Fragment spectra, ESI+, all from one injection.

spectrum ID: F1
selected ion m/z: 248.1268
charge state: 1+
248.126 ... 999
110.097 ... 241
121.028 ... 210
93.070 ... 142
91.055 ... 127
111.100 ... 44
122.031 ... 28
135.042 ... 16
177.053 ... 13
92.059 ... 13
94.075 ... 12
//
Likely formula C14H17NO3 ([M+H]+, ion C14H18NO3+). Likely class: Benzene and substituted derivatives. Confidence 0.99. RT = 2.1 min.
Peak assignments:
  91.055 C7H7+ loss of C7H11NO3
  93.070 C7H9+ loss of C7H9NO3
  110.097 C7H12N+ loss of C7H6O3
  121.028 C7H5O2+ loss of C7H13NO
  248.126 C14H18NO3+ (precursor)
Ranked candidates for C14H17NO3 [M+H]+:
  [(1S,5R)-8-azabicyclo[3.2.1]octan-3-yl] 4-hydroxybenzoate, O=C(OC1CC2CCC(C1)N2)c1ccc(O)cc1 (in silico): 10%
  O=C(OC1CC2CCC(C1)N2)c1cccc(O)c1 (in silico): 6%
  O=C(OC1CC2CCC(C1)N2)c1ccccc1O (in silico): 3%
  other: 81%

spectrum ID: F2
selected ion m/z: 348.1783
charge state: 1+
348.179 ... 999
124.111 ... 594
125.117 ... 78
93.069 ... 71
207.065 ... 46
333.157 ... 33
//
Likely formula C19H25NO5 ([M+H]+, ion C19H26NO5+). Confidence 0.92. RT = 2.8 min.
Peak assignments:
  93.069 C7H9+
  124.111 C8H14N+
  207.065 C11H11O4+ loss of C8H15NO
  348.179 C19H26NO5+ (precursor)
Ranked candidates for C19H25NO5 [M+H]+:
  COc1cc(C=CC(=O)OC2CC3CCC(C2)N3C)cc(OC)c1O (in silico): 18%
  CC(=O)Oc1cccc(C(CO)C(=O)OC2CC3CCC(C2)N3C)c1: 3%
  other: 79%

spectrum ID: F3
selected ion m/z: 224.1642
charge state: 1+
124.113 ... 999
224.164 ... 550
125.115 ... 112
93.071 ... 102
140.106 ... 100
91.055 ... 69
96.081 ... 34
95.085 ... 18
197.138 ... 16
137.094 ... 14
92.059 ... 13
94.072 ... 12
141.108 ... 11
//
[M+H]+ of C13H21NO2. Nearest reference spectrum Tropigline, CC=C(C)C(=O)OC1CC2CCC(C1)N2C; the fit is partial, so an isomer is as likely. Belongs to Alkaloids and derivatives > Tropane alkaloids. RT = 2.9 min.
Peak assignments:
  91.055 C7H7+ loss of C6H15NO2
  93.071 C7H9+ loss of C6H13NO2
  95.085 C7H11+ loss of C6H11NO2
  96.081 C6H10N+ loss of C7H12O2
  124.113 C8H14N+ loss of C5H8O2
  224.164 C13H22NO2+ (precursor)

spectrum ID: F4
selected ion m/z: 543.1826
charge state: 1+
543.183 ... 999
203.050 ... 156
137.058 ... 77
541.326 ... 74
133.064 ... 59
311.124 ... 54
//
Composition C26H32NaO11+; not identified further. Confidence 0.90. RT = 3.0 min.
Peak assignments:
  133.064 C9H9O+
  137.058 C6H10NaO2+
  311.124 C17H20NaO4+
  543.183 C26H32NaO11+ (precursor)

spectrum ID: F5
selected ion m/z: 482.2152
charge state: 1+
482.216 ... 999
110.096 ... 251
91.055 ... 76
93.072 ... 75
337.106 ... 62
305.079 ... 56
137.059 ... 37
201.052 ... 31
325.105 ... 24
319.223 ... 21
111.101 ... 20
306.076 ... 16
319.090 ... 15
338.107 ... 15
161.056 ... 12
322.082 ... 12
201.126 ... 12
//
Likely formula C27H31NO7 ([M+H]+, ion C27H32NO7+). Confidence 0.93. RT = 3.3 min.
Peak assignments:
  91.055 C7H7+
  110.096 C7H12N+
  137.059 C8H9O2+
  201.126 C14H17O+
  305.079 C19H13O4+ loss of C8H19NO3
  306.076 C18H12NO4+ loss of C9H20O3
  325.105 C19H17O5+ loss of C8H15NO2
  337.106 C20H17O5+ loss of C7H15NO2
  482.216 C27H32NO7+ (precursor)
Ranked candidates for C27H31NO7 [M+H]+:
  COc1cc(C2Oc3c(OC)cc(C=CC(=O)OC4CC5CCC(C4)N5)cc3C2CO)ccc1O (in silico): 22%
  other: 78%

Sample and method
Source: Capsicum annuum
Instrument: maXis
Preparation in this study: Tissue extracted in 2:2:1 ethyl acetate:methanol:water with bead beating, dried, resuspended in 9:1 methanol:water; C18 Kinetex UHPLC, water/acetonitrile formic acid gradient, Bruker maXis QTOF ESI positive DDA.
Sample: material: stem; method: maXis QTOF, C18, positive mode
Project: 3D Nightshade MaXis
Keywords: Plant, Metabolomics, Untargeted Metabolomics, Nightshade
